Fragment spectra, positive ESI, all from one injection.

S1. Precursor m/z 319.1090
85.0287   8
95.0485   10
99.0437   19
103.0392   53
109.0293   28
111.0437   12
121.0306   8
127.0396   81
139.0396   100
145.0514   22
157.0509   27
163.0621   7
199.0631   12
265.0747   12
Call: Peaks explained: 265.0747 C16H10FN2O+, 157.0509 C7H9O4+, 121.0306 C4H6FO3+, 103.0392 C4H7O3+, 99.0437 C5H7O2+, 85.0287 C4H5O2+. Ion formula probably C16H16FN2O4+. Eluted at 0.4 min.

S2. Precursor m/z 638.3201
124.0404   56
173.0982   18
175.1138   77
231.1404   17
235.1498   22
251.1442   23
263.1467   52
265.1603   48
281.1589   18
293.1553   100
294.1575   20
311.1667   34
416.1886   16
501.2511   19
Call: Ion formula C32H48NO12+; adduct and structure open. Eluted at 3.4 min.

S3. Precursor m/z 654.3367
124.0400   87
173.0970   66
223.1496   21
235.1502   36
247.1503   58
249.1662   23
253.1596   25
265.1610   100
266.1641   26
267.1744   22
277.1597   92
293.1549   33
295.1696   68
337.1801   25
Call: Main product ions: 295.1696 C20H23O2+, 277.1597 C20H21O+, 247.1503 C19H19+, 235.1502 C18H19+, 173.0970 C12H13O+, 124.0400 C6H6NO2+. Likely formula C36H47NO10 ([M+H]+, ion C36H48NO10+). Class: Carboxylic acids and derivatives. Eluted at 5.2 min.

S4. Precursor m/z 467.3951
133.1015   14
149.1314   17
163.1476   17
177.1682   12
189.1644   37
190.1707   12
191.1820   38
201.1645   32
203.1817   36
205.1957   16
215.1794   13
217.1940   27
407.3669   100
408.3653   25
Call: Ion formula C32H51O2+; adduct and structure open. Class: Prenol lipids. Eluted at 14.5 min.

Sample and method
Organism or sample type: Euphorbia myrsinites
MS platform: Maxis II q-TOF
Preparation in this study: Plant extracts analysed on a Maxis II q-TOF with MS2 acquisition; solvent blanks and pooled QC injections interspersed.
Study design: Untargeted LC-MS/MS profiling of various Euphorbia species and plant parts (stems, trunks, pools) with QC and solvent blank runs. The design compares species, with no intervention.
Material: stem
Project: Various plant parts
